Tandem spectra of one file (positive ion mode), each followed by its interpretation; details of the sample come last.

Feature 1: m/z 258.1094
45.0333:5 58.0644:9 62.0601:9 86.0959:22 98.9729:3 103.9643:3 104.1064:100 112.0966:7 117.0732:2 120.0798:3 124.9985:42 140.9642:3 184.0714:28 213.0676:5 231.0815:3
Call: Main product ions: 104.1064 C5H14NO+, 86.0959 C5H12N+, 45.0333 C2H5O+. [M+H]+ of Glycero-3-phosphocholine (C8H20NO6P); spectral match. [O-]P(=O)(OCC[N+](C)(C)C)OCC(O)CO. Belongs to Lipids and lipid-like molecules / Glycerophospholipids. Observed at 2223 s.

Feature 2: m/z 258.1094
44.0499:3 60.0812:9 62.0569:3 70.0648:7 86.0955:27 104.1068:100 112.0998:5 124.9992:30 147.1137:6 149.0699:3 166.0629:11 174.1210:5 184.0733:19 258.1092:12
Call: Putatively Glycero-3-phosphocholine (C8H20NO6P, [M+H]+): C[N+](C)(C)CCOP(=O)([O-])OCC(O)CO. Class: Lipids and lipid-like molecules / Glycerophospholipids. Observed at 2231 s.

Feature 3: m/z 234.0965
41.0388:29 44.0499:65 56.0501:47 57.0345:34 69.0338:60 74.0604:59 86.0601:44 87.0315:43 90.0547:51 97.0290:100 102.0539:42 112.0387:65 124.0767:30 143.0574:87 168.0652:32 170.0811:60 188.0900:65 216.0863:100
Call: Composition C9H16NO6+; not identified further. Class: Carboxylic acids and derivatives. Observed at 2233 s.

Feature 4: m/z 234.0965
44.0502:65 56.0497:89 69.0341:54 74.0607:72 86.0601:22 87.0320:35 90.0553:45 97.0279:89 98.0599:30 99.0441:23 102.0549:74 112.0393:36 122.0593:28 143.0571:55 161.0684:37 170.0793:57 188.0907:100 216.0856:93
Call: Composition C9H16NO6+; not identified further. Class: Carboxylic acids and derivatives. Observed at 2235 s.

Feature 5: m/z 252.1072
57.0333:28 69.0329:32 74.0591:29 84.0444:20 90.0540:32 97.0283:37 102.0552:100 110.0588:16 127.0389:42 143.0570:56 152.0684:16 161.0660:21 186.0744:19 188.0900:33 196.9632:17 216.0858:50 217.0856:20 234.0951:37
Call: Likely formula C9H17NO7 ([M+H]+, ion C9H18NO7+). Class: Carboxylic acids and derivatives. Observed at 2245 s.
Chance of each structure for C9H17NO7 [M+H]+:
0.16 N-(1-Deoxy-1-fructosyl)alanine, CC(NCC1(O)OC(CO)C(O)C1O)C(=O)O
0.11 N-(1-deoxy-fructopyranos-1-yl)-alanine betaine, CC(NCC1(O)OCC(O)C(O)C1O)C(=O)O
0.06 CC(NCC(=O)C(O)C(O)C(O)CO)C(=O)O
0.04 CC(NC(C=O)C(O)C(O)C(O)CO)C(=O)O
0.04 CC(NC1(CO)OCC(O)C(O)C1O)C(=O)O
0.59 other

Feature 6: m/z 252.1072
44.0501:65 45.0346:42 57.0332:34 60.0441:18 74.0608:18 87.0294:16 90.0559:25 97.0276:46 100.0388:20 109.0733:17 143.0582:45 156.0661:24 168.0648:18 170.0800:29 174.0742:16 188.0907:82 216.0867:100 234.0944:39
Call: Peaks explained: 216.0867 C9H14NO5+, 188.0907 C8H14NO4+, 97.0276 C5H5O2+, 44.0501 C2H6N+. Likely formula C9H17NO7 ([M+H]+, ion C9H18NO7+). Observed at 2246 s.
Chance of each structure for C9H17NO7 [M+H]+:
0.08 CC(NC(C=O)C(O)C(O)C(O)CO)C(=O)O
0.06 N-(1-deoxy-fructopyranos-1-yl)-alanine betaine, CC(NCC1(O)OCC(O)C(O)C1O)C(=O)O
0.04 CC(N)C(=O)OC(C=O)C(O)C(O)C(O)CO
0.03 CC(OC(C(N)C=O)C(O)C(O)CO)C(=O)O
0.03 CC(N)C(=O)OCC(=O)C(O)C(O)C(O)CO
0.76 other

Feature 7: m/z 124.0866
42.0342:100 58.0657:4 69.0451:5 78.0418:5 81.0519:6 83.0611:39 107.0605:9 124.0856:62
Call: Composition C6H10N3+; not identified further. Observed at 2247 s.

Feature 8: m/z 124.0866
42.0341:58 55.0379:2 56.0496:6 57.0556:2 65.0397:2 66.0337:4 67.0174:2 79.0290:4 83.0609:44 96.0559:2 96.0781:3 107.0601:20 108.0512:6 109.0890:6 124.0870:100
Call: Composition C6H10N3+; not identified further. Observed at 2248 s.

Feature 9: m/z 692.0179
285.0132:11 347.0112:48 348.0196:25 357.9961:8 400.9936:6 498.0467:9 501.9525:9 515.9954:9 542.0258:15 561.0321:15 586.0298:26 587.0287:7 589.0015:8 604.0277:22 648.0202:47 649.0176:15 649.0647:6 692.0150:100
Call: No annotation. Observed at 2249 s.

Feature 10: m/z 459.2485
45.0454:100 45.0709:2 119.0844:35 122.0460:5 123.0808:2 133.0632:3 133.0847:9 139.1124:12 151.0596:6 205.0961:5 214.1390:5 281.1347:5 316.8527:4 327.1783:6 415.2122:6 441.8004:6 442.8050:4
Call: Unassigned. Observed at 2251 s.

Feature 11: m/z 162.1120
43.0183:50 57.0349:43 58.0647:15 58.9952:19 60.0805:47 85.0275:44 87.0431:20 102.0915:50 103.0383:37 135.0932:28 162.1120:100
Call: Composition C7H16NO3+; not identified further. Class: Organonitrogen compounds. Observed at 2255 s.

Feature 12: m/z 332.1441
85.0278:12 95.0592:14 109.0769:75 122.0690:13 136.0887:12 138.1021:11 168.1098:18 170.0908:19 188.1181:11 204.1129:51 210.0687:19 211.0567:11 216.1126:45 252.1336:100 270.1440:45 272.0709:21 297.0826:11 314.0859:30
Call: Assigned ions: 252.1336 C12H18N3O3+, 204.1129 C11H14N3O+, 109.0769 C6H9N2+. Likely formula C13H21N3O7 ([M+H]+, ion C13H22N3O7+). Observed at 2260 s.
Chance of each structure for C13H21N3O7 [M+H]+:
0.08 Cn1cnc(CC(NCC(=O)C(O)C(O)C(O)CO)C(=O)O)c1 (in silico)
0.04 Cn1cnc(CC(NCC2(O)OC(CO)C(O)C2O)C(=O)O)c1 (in silico)
0.88 other

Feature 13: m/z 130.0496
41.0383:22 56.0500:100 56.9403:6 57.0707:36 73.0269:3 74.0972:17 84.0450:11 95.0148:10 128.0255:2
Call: Composition C5H8NO3+; not identified further. Class: Carboxylic acids and derivatives. Observed at 2264 s.
Chance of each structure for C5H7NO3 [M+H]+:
0.19 Pyroglutamic acid, O=C1CCC(C(=O)O)N1
0.11 1-formylazetidine-2-carboxylic acid, O=CN1CCC1C(=O)O
0.70 other

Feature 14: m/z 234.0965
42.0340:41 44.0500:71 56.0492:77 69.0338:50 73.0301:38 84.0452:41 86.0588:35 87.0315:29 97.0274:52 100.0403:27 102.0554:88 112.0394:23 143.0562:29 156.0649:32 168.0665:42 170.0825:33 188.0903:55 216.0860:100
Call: Assigned ions: 216.0860 C9H14NO5+, 102.0554 C4H8NO2+. Composition C9H16NO6+; not identified further. Class: Carboxylic acids and derivatives. Observed at 2267 s.

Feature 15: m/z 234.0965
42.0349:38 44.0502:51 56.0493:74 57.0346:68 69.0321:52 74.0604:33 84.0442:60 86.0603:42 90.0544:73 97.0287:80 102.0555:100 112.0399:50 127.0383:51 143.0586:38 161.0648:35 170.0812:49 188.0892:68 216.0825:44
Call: Main product ions: 102.0555 C4H8NO2+, 97.0287 C5H5O2+. Composition C9H16NO6+; not identified further. Class: Carboxylic acids and derivatives. Observed at 2268 s.

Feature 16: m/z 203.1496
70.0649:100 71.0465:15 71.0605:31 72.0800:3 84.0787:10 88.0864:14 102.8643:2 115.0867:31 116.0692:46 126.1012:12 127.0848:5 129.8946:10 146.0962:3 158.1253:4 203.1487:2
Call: [M+H]+, C8H18N4O2, CN=C(NC)NCCCC(N)C(=O)O, Symmetric dimethylarginine [level 2]. (Organic acids and derivatives / Carboxylic acids and derivatives). Observed at 2271 s.

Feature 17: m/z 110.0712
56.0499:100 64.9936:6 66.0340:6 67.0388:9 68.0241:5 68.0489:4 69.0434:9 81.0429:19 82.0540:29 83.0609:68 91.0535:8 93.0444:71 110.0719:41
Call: Main product ions: 93.0444 C5H5N2+, 83.0609 C4H7N2+, 68.0489 C4H6N+, 66.0340 C4H4N+, 56.0499 C3H6N+. Composition C5H8N3+; not identified further. Possibly formed in the source. Observed at 2275 s.

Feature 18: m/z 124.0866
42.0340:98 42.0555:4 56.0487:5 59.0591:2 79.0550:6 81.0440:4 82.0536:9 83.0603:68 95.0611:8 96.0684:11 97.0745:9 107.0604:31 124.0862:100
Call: Main product ions: 107.0604 C6H7N2+, 83.0603 C4H7N2+, 42.0340 C2H4N+. Composition C6H10N3+; not identified further. Observed at 2281 s.

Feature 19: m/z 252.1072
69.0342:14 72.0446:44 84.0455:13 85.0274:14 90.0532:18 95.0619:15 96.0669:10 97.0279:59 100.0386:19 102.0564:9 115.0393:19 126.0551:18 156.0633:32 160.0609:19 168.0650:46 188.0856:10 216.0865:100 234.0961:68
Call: Likely formula C9H17NO7 ([M+H]+, ion C9H18NO7+). Observed at 2281 s.
Chance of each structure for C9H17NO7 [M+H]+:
0.22 CC(NC(C=O)C(O)C(O)C(O)CO)C(=O)O
0.09 CC(N)C(=O)OC(C=O)C(O)C(O)C(O)CO
0.04 CC(OC(C(N)C=O)C(O)C(O)CO)C(=O)O
0.03 NCCC(=O)OC(C=O)C(O)C(O)C(O)CO
0.62 other

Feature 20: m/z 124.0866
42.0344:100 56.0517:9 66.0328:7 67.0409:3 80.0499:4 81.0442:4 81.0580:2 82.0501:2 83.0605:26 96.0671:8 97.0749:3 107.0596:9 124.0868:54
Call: Main product ions: 107.0596 C6H7N2+, 83.0605 C4H7N2+, 42.0344 C2H4N+. Level 3: related to the [M+H]+ ion of 2,3,5-Trimethylpyrazine, Cc1cnc(C)c(C)n1, with +N -CH (+0.9952 Da). 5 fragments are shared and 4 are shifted. That gives C6H9N3 ([M+H]+). Treat the relationship as a lead only. Observed at 2282 s.

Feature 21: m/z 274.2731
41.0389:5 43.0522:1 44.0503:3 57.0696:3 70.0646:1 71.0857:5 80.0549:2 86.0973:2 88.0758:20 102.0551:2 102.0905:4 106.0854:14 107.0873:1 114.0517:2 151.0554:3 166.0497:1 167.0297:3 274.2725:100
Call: Composition C16H36NO2+; not identified further. Observed at 2285 s.
Chance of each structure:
0.30 Palmitic acid, CCCCCCCCCCCCCCCC(=O)O as [M+NH4]+
0.28 Lauryldiethanolamine, CCCCCCCCCCCCN(CCO)CCO as [M+H]+
0.42 other

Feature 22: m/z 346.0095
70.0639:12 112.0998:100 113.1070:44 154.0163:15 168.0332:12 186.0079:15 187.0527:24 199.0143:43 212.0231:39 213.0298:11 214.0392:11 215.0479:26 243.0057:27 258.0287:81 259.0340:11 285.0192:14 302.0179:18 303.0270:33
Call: Unknown. Observed at 2288 s.

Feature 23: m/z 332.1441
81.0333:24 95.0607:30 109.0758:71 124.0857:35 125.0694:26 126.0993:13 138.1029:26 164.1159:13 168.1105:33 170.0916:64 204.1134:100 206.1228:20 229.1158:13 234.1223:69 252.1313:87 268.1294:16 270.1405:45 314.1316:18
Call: Peaks explained: 234.1223 C12H16N3O2+, 204.1134 C11H14N3O+, 170.0916 C7H12N3O2+, 124.0857 C6H10N3+, 109.0758 C6H9N2+, 95.0607 C5H7N2+. Likely formula C13H21N3O7 ([M+H]+, ion C13H22N3O7+). Observed at 2294 s.
Chance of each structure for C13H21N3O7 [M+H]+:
0.08 Cn1cnc(CC(NCC(=O)C(O)C(O)C(O)CO)C(=O)O)c1 (in silico)
0.04 Cn1cnc(CC(NCC2(O)OC(CO)C(O)C2O)C(=O)O)c1 (in silico)
0.88 other

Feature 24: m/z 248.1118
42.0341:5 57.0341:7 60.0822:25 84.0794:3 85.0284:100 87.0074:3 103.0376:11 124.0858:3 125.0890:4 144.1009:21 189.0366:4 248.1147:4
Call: CAR 3:1;O2, C10H17NO6, [M+H]+; acylcarnitine by its class-specific fragments. Only the carbons, unsaturation and extra oxygens of the chain are known. Observed at 2298 s.

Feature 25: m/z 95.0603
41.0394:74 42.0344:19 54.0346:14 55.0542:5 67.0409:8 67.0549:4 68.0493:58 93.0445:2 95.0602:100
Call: Likely formula C5H6N2 ([M+H]+, ion C5H7N2+). Observed at 2299 s.

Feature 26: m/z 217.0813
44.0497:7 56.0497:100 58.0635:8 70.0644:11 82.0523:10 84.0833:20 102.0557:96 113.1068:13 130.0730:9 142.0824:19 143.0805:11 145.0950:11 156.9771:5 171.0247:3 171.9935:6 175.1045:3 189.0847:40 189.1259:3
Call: Peaks explained: 143.0805 C6H11N2O2+, 102.0557 C4H8NO2+, 70.0644 C4H8N+, 56.0497 C3H6N+. Likely formula C8H12N2O5 ([M+H]+, ion C8H13N2O5+). Class: Carboxylic acids and derivatives. Observed at 2302 s.
Chance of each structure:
0.39 2-[4-(carboxymethyl)-3-oxopiperazin-1-yl]acetic acid, O=C(O)CN1CCN(CC(=O)O)C(=O)C1 as [M+H]+
0.10 Ethylenediaminetriacetic acid, O=C(O)CNCCN(CC(=O)O)CC(=O)O as [M+H-H2O]+
0.51 other

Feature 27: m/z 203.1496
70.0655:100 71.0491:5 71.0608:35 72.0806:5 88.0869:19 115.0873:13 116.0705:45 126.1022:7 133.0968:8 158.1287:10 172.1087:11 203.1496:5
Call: Fragments: 116.0705 C5H10NO2+, 88.0869 C3H10N3+, 71.0608 C3H7N2+, 70.0655 C4H8N+. Neutral formula C8H18N4O2 ([M+H]+); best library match Symmetric dimethylarginine, SMILES CN=C(NC)NCCCC(N)C(=O)O. Class: Organic acids and derivatives / Carboxylic acids and derivatives. Observed at 2305 s.

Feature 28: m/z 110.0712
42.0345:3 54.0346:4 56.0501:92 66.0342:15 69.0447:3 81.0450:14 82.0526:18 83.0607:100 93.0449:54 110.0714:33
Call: Composition C5H8N3+; not identified further. Possibly formed in the source. Observed at 2309 s.

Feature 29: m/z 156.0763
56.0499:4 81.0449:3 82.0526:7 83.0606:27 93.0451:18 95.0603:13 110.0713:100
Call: Neutral formula C6H9N3O2 ([M+H]+); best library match histidine, SMILES NC(Cc1c[nH]cn1)C(=O)O. Class: Organic acids and derivatives > Carboxylic acids and derivatives. Observed at 2313 s.

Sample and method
Source: Homo sapiens
MS platform: 6545 Q-TOF LC/MS
This injection: dose: 10 uL injection
Dataset: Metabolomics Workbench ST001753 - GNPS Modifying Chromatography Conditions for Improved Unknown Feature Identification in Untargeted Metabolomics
